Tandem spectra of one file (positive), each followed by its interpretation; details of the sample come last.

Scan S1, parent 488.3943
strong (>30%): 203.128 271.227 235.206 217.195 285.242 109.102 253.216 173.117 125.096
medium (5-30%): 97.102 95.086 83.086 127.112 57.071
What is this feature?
Likely formula C27H50O6 ([M+NH4]+, ion C27H54NO6+). Estimated probability 0.93. Observed at 693 s.
Peak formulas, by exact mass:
- 57.071 = C4H9+
- 83.086 = C6H11+
- 95.086 = C7H11+
- 97.102 = C7H13+
- 109.102 = C8H13+
- 125.096 = C8H13O+
- 127.112 = C8H15O+
- 173.117 = C9H17O3+
- 203.128 = C10H19O4+
- 217.195 = C16H25+
- 235.206 = C16H27O+
- 253.216 = C16H29O2+
- 271.227 = C16H31O3+
- 285.242 = C17H33O3+

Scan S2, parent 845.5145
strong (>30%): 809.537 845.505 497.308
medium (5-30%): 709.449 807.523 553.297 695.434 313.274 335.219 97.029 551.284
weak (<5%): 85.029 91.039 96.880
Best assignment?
Not annotated. Observed at 693 s.

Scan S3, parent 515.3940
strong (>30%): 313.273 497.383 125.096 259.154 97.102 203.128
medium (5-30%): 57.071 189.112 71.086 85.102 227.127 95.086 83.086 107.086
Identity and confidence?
Likely formula C29H54O7 ([M+H]+, ion C29H55O7+). Estimated probability 1.00. Observed at 709 s.
Candidates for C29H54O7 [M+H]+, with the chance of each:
- CCCCCCCCCCCCCCCC(=O)OCC(CO)OC(=O)CCCCCCCC(=O)OC (in silico): 6%
- CCCCCCCCCCCCCCCC(=O)OC(CO)COC(=O)CCCCCCCC(=O)OC (in silico): 5%
- something else: 89%
Peak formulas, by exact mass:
- 57.071 = C4H9+
- 71.086 = C5H11+
- 83.086 = C6H11+
- 85.102 = C6H13+
- 95.086 = C7H11+
- 97.102 = C7H13+
- 107.086 = C8H11+
- 125.096 = C8H13O+
- 189.112 = C9H17O4+
- 203.128 = C10H19O4+
- 227.127 = C12H19O4+
- 259.154 = C13H23O5+
- 313.273 = C19H37O3+
- 497.383 = C29H53O6+ (loss of H2O)

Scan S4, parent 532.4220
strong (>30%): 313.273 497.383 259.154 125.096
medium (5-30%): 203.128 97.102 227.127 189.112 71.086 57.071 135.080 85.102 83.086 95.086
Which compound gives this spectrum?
Likely formula C29H54O7 ([M+NH4]+, ion C29H58NO7+). Class: Glycerolipids. Estimated probability 1.00. Observed at 709 s.
Candidates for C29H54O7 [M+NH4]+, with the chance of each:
- CCCCCCCCCCCCCCCC(=O)OCC(CO)OC(=O)CCCCCCCC(=O)OC (in silico): 5%
- CCCCCCCCCCCCCCCC(=O)OC(CO)COC(=O)CCCCCCCC(=O)OC (in silico): 5%
- something else: 90%
Peak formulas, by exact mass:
- 57.071 = C4H9+
- 71.086 = C5H11+
- 83.086 = C6H11+
- 85.102 = C6H13+
- 95.086 = C7H11+
- 97.102 = C7H13+
- 125.096 = C8H13O+
- 135.080 = C9H11O+
- 189.112 = C9H17O4+
- 203.128 = C10H19O4+
- 227.127 = C12H19O4+
- 259.154 = C13H23O5+
- 313.273 = C19H37O3+
- 497.383 = C29H53O6+ (loss of H2O + NH3)

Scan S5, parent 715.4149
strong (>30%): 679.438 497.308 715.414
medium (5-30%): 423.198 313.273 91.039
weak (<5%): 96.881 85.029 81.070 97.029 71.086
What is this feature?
Unassigned. Observed at 710 s.

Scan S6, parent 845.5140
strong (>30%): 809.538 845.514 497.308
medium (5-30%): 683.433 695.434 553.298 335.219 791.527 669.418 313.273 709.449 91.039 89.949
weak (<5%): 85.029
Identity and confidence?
Not annotated. Observed at 711 s.

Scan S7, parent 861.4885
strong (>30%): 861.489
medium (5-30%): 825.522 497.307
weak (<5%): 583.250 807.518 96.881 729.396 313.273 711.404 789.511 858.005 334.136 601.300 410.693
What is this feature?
No confident match or formula. Observed at 717 s.

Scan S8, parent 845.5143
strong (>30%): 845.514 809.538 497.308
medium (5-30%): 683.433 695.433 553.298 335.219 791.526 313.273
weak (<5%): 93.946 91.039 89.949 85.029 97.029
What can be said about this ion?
No confident match or formula. Observed at 718 s.

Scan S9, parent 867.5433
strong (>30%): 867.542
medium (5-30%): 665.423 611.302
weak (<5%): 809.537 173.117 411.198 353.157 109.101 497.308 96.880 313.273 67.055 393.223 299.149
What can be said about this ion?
No confident match or formula. Observed at 719 s.

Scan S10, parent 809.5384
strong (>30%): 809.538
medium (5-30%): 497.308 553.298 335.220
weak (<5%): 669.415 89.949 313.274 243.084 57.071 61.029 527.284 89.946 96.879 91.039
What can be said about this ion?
No annotation. Observed at 722 s.

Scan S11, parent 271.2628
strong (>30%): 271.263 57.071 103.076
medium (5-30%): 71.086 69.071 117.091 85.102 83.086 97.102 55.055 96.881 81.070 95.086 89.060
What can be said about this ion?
Likely formula C17H34O2 ([M+H]+, ion C17H35O2+). Estimated probability 0.98. Observed at 724 s.
Candidates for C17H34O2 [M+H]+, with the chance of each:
- Methyl hexadecanoate, CCCCCCCCCCCCCCCC(=O)OC: 19%
- something else: 81%
Peak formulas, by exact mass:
- 55.055 = C4H7+
- 57.071 = C4H9+
- 69.071 = C5H9+
- 71.086 = C5H11+
- 81.070 = C6H9+ (loss of C11H26O2)
- 83.086 = C6H11+ (loss of C11H24O2)
- 85.102 = C6H13+ (loss of C11H22O2)
- 95.086 = C7H11+ (loss of C10H24O2)
- 97.102 = C7H13+ (loss of C10H22O2)
- 103.076 = C5H11O2+ (loss of C12H24)
- 117.091 = C6H13O2+ (loss of C11H22)
- 271.263 = C17H35O2+ (precursor)

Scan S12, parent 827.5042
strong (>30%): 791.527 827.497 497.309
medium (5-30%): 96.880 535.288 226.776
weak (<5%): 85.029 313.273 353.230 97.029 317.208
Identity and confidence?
Unassigned. Observed at 737 s.

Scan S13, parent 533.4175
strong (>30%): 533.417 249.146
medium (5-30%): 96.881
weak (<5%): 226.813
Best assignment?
Unknown. Observed at 738 s.

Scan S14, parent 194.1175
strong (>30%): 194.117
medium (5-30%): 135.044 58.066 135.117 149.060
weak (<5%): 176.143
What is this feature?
The ion is C11H16NO2+. Estimated probability 1.00. Observed at 744 s.
Candidates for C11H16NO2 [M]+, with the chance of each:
- (4-carboxyphenyl)methyl-trimethylazanium, C[N+](C)(C)Cc1ccc(C(=O)O)cc1: 30%
- something else: 70%
Peak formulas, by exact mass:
- 58.066 = C3H8N+ (loss of C8H8O2)
- 135.044 = C8H7O2+ (loss of C3H9N)
- 135.117 = C10H15+ (loss of CHNO2)
- 149.060 = C9H9O2+ (loss of C2H7N)
- 194.117 = C11H16NO2+ (precursor)

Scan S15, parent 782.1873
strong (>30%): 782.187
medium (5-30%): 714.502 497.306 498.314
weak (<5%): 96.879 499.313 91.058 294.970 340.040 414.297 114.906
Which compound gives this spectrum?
Unassigned. Observed at 755 s.

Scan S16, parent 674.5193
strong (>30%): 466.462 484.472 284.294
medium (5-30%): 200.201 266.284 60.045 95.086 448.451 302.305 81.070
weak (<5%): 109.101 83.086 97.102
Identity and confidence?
Likely formula C37H71NO9 ([M+H]+, ion C37H72NO9+). Estimated probability 0.96. Observed at 756 s.
Peak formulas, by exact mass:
- 60.045 = C2H6NO+
- 81.070 = C6H9+
- 95.086 = C7H11+
- 200.201 = C12H26NO+
- 266.284 = C18H36N+
- 284.294 = C18H38NO+
- 302.305 = C18H40NO2+
- 448.451 = C30H58NO+
- 466.462 = C30H60NO2+
- 484.472 = C30H62NO3+ (loss of C7H10O6)

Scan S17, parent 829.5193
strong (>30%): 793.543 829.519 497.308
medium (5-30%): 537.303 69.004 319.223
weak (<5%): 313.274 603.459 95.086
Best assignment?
Not annotated. Observed at 757 s.

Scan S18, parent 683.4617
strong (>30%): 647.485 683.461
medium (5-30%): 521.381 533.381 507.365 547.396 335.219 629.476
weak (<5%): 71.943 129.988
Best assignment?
No annotation. Observed at 758 s.

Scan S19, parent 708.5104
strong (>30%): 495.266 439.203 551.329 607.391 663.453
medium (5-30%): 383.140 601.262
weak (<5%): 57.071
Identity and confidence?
Not annotated. Observed at 762 s.

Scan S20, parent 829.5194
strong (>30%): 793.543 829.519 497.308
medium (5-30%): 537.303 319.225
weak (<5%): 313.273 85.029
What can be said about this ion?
No confident match or formula. Observed at 763 s.

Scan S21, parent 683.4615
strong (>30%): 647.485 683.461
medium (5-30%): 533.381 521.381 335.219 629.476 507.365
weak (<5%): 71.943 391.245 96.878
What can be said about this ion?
Unassigned. Observed at 764 s.

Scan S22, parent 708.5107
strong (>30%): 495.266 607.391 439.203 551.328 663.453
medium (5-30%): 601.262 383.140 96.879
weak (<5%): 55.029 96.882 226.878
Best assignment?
Unknown. Observed at 768 s.

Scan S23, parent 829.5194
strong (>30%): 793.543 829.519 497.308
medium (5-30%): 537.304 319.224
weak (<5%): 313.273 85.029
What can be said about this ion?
No annotation. Observed at 769 s.

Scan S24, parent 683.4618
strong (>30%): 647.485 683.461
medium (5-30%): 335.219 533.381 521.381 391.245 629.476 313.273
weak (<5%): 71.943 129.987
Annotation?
No annotation. Observed at 771 s.

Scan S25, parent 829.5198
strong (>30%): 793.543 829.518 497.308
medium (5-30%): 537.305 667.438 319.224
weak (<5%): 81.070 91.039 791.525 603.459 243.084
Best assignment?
Unassigned. Observed at 778 s.

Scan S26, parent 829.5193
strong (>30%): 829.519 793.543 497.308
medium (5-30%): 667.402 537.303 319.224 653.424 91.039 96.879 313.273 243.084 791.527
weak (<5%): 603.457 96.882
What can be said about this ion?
Not annotated. Observed at 788 s.

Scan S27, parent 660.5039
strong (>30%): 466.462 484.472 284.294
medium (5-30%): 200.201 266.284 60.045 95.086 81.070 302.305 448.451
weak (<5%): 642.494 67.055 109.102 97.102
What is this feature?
Likely formula C36H69NO9 ([M+H]+, ion C36H70NO9+). Class: Sphingolipids. Estimated probability 0.99. Observed at 789 s.
Candidates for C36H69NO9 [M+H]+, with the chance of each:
- CCCCCCCCCCCCCCCC(O)C(COC1OC(C(=O)O)C(O)C(O)C1O)NC(=O)CCCCCCCCCCC (in silico): 20%
- something else: 80%
Peak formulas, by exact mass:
- 60.045 = C2H6NO+
- 67.055 = C5H7+
- 81.070 = C6H9+
- 95.086 = C7H11+
- 200.201 = C12H26NO+
- 266.284 = C18H36N+
- 284.294 = C18H38NO+
- 448.451 = C30H58NO+
- 466.462 = C30H60NO2+ (loss of C6H10O7)
- 484.472 = C30H62NO3+ (loss of C6H8O6)
- 642.494 = C36H68NO8+ (loss of H2O)

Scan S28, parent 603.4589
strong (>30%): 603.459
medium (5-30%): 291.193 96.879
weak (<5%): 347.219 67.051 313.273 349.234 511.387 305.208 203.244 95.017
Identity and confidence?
No annotation. Observed at 796 s.

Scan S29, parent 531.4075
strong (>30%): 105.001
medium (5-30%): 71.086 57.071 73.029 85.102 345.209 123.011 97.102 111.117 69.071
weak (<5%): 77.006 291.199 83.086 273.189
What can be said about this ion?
Level 3: C30H58O5S | [M+H]+ | CCCCCCCCCCCCOC(=O)CCSCCC(=O)OCCCCCCC(O)CCCCC or isomer The spectrum does not place double bonds or branches. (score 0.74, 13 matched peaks). Observed at 799 s.
Peak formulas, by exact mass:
- 71.086 = C5H11+
- 73.029 = C3H5O2+
- 77.006 = C2H5OS+
- 83.086 = C6H11+
- 85.102 = C6H13+
- 97.102 = C7H13+
- 105.001 = C3H5O2S+
- 111.117 = C8H15+
- 123.011 = C3H7O3S+
- 273.189 = C15H29O2S+
- 291.199 = C15H31O3S+
- 345.209 = C18H33O4S+ (loss of C12H26O)

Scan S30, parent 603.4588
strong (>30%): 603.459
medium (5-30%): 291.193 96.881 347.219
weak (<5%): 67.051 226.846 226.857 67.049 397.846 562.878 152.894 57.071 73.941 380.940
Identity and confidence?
Not annotated. Observed at 803 s.

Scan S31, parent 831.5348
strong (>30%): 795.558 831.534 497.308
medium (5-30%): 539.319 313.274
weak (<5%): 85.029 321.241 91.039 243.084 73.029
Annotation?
Unknown. Observed at 808 s.

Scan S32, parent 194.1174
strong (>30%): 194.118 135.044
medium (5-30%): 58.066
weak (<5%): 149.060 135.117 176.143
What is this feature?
The ion is C11H16NO2+. Estimated probability 1.00. Observed at 813 s.
Candidates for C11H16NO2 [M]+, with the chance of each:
- (4-carboxyphenyl)methyl-trimethylazanium, C[N+](C)(C)Cc1ccc(C(=O)O)cc1: 30%
- something else: 70%
Peak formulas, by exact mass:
- 58.066 = C3H8N+ (loss of C8H8O2)
- 135.044 = C8H7O2+ (loss of C3H9N)
- 135.117 = C10H15+ (loss of CHNO2)
- 149.060 = C9H9O2+ (loss of C2H7N)
- 194.118 = C11H16NO2+ (precursor)

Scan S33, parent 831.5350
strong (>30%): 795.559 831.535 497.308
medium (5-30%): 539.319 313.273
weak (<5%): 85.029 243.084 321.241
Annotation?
No confident match or formula. Observed at 814 s.

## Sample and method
Source given for the study: environmental samples
Method: laboratory 9
Material: algae extract
Extract: PPL solid-phase extraction
Data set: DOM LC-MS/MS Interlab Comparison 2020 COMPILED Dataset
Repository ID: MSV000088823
